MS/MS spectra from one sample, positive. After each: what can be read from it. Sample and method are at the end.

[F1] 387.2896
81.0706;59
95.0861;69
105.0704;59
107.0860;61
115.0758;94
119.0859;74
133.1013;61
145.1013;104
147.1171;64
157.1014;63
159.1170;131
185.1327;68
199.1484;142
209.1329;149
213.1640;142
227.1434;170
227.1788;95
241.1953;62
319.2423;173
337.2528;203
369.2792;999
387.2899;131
The ion is C25H39O3+. Class: Steroids and steroid derivatives. RT = 6.4 min.
Assigned peaks: 81.0706 = C6H9+; 95.0861 = C7H11+; 105.0704 = C8H9+; 107.0860 = C8H11+; 115.0758 = C6H11O2+; 119.0859 = C9H11+; 133.1013 = C10H13+; 145.1013 = C11H13+; 147.1171 = C11H15+; 157.1014 = C12H13+; 159.1170 = C12H15+; 185.1327 = C14H17+; 199.1484 = C15H19+; 209.1329 = C16H17+; 213.1640 = C16H21+; 227.1434 = C16H19O+; 241.1953 = C18H25+; 319.2423 = C24H31+; 337.2528 = C24H33O+; 369.2792 = C25H37O2+; 387.2899 = precursor

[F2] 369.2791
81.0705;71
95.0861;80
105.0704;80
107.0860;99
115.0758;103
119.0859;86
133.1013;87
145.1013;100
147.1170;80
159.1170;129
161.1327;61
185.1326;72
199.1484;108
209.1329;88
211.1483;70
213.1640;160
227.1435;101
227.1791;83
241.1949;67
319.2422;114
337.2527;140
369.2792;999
The ion is C25H37O2+. Class: Steroids and steroid derivatives. Possibly an in-source product of F1. RT = 6.4 min.
Assigned peaks: 81.0705 = C6H9+; 95.0861 = C7H11+; 105.0704 = C8H9+; 107.0860 = C8H11+; 115.0758 = C6H11O2+; 119.0859 = C9H11+; 133.1013 = C10H13+; 145.1013 = C11H13+; 147.1170 = C11H15+; 159.1170 = C12H15+; 161.1327 = C12H17+; 185.1326 = C14H17+; 199.1484 = C15H19+; 209.1329 = C16H17+; 211.1483 = C16H19+; 213.1640 = C16H21+; 227.1435 = C16H19O+; 227.1791 = C17H23+; 241.1949 = C18H25+; 319.2422 = C24H31+; 337.2527 = C24H33O+; 369.2792 = precursor

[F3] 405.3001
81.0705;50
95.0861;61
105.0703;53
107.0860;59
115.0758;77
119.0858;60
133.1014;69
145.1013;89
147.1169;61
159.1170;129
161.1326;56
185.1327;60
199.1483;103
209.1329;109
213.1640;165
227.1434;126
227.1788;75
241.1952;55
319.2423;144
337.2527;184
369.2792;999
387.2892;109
The ion is C25H41O4+. Class: Steroids and steroid derivatives. RT = 6.4 min.
Assigned peaks: 81.0705 = C6H9+; 95.0861 = C7H11+; 105.0703 = C8H9+; 107.0860 = C8H11+; 115.0758 = C6H11O2+; 119.0858 = C9H11+; 133.1014 = C10H13+; 145.1013 = C11H13+; 147.1169 = C11H15+; 159.1170 = C12H15+; 161.1326 = C12H17+; 185.1327 = C14H17+; 199.1483 = C15H19+; 209.1329 = C16H17+; 213.1640 = C16H21+; 241.1952 = C18H25+; 319.2423 = C24H31+; 337.2527 = C24H33O+; 369.2792 = C25H37O2+; 387.2892 = C25H39O3+

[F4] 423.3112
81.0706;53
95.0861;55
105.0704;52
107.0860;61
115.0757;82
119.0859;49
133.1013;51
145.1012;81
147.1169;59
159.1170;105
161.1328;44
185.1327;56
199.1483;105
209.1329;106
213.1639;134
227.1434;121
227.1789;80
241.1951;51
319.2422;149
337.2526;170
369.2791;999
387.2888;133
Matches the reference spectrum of Cholic Acid, Methyl Ester. Formula C25H42O5, ion [M+H]+, structure COC(=O)CCC(C)C1CCC2C3C(O)CC4CC(O)CCC4(C)C3CC(O)C12C. Class: Steroids and steroid derivatives. RT = 6.4 min.
Assigned peaks: 95.0861 = C7H11+; 105.0704 = C8H9+; 107.0860 = C8H11+; 115.0757 = C6H11O2+; 119.0859 = C9H11+; 133.1013 = C10H13+; 145.1012 = C11H13+; 147.1169 = C11H15+; 159.1170 = C12H15+; 161.1328 = C12H17+; 185.1327 = C14H17+; 199.1483 = C15H19+; 209.1329 = C16H17+; 213.1639 = C16H21+; 227.1434 = C16H19O+; 227.1789 = C17H23+; 319.2422 = C24H31+; 337.2526 = C24H33O+; 369.2791 = C25H37O2+; 387.2888 = C25H39O3+

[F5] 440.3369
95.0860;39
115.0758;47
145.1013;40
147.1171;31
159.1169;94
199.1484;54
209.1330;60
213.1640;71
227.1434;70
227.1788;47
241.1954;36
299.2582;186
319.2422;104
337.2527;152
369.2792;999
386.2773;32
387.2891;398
C25H42O5, [M+NH4]+: Cholic Acid, Methyl Ester or an isomer (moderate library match). COC(=O)CCC(C)C1CCC2C3C(O)CC4CC(O)CCC4(C)C3CC(O)C12C. Belongs to Lipids and lipid-like molecules > Steroids and steroid derivatives. RT = 6.4 min.
Assigned peaks: 115.0758 = C6H11O2+; 159.1169 = C12H15+; 199.1484 = C15H19+; 209.1330 = C16H17+; 213.1640 = C16H21+; 241.1954 = C18H25+; 337.2527 = C24H33O+; 369.2792 = C25H37O2+; 387.2891 = C25H39O3+

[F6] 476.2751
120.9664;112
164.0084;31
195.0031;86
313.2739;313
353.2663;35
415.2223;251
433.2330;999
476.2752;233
Lipid LPE 16:0 (C21H44NO7P, [M+Na]+), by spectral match. The spectrum gives chain length, not branching or attachment site. RT = 6.4 min.
Assigned peaks: 164.0084 = C2H8NNaO4P+; 195.0031 = C3H9NaO6P+; 313.2739 = C19H37O3+; 353.2663 = C19H38NaO4+; 415.2223 = C19H37NaO6P+; 433.2330 = C19H39NaO7P+; 476.2752 = precursor

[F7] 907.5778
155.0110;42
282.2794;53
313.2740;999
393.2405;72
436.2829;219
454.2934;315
The ion is C42H89N2O14P2+. RT = 6.4 min.
Assigned peaks: 155.0110 = C3H8O5P+; 282.2794 = C18H36NO+; 313.2740 = C19H37O3+; 436.2829 = C21H43NO6P+; 454.2934 = C21H45NO7P+

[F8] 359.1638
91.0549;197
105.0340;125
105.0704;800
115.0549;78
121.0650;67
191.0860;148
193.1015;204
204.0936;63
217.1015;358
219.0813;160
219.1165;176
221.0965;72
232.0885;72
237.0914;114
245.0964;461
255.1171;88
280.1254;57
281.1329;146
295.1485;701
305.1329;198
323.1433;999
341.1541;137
Likely formula C24H22O3 ([M+H]+, ion C24H23O3+). RT = 6.5 min.
Assigned peaks: 91.0549 = C7H7+; 105.0340 = C7H5O+; 105.0704 = C8H9+; 115.0549 = C9H7+; 121.0650 = C8H9O+; 191.0860 = C15H11+; 193.1015 = C15H13+; 217.1015 = C17H13+; 219.0813 = C16H11O+; 219.1165 = C17H15+; 221.0965 = C16H13O+; 237.0914 = C16H13O2+; 245.0964 = C18H13O+; 255.1171 = C20H15+; 281.1329 = C22H17+; 295.1485 = C23H19+; 305.1329 = C24H17+; 323.1433 = C24H19O+; 341.1541 = C24H21O2+

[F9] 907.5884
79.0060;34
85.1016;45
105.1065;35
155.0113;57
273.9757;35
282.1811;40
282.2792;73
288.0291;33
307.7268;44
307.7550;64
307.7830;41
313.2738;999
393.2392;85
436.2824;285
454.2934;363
No annotation. RT = 6.5 min

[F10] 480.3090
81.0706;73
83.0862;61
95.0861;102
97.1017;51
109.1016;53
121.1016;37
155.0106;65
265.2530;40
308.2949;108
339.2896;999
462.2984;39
[M+H]+ of LPE 18:1, C23H46NO7P (rule-based lipid annotation). Double-bond position and branching are not determined. RT = 6.5 min.
Assigned peaks: 81.0706 = C6H9+; 83.0862 = C6H11+; 95.0861 = C7H11+; 97.1017 = C7H13+; 109.1016 = C8H13+; 155.0106 = C3H8O5P+; 308.2949 = C20H38NO+; 339.2896 = C21H39O3+

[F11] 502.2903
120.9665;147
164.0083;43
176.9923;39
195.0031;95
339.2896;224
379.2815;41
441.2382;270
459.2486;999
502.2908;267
C23H46NO7P, seen as [M+Na]+: LPE 18:1. The chain is known only by its carbons and double bonds. RT = 6.5 min.
Assigned peaks: 164.0083 = C2H8NNaO4P+; 176.9923 = C3H7NaO5P+; 195.0031 = C3H9NaO6P+; 339.2896 = C21H39O3+; 379.2815 = C21H40NaO4+; 441.2382 = C21H39NaO6P+; 459.2486 = C21H41NaO7P+; 502.2908 = precursor

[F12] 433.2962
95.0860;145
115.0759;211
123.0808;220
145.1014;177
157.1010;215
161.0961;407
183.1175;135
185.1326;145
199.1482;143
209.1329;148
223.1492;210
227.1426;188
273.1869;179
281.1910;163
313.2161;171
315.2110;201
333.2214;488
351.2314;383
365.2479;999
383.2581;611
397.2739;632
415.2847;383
Tentative composition C26H41O5+. RT = 6.6 min.
Assigned peaks: 95.0860 = C7H11+; 115.0759 = C6H11O2+; 123.0808 = C8H11O+; 145.1014 = C11H13+; 157.1010 = C12H13+; 161.0961 = C11H13O+; 183.1175 = C14H15+; 185.1326 = C14H17+; 199.1482 = C15H19+; 209.1329 = C16H17+; 223.1492 = C17H19+; 227.1426 = C16H19O+; 313.2161 = C21H29O2+; 315.2110 = C24H27+; 333.2214 = C24H29O+; 351.2314 = C24H31O2+; 365.2479 = C25H33O2+; 383.2581 = C25H35O3+; 397.2739 = C26H37O3+; 415.2847 = C26H39O4+

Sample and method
Organism: Alteromonas
Acquired on: Q Exactive
This injection: genotype: wild type; extract: PPL SPE, acidified to pH 2; medium: iron-supplemented medium
Study: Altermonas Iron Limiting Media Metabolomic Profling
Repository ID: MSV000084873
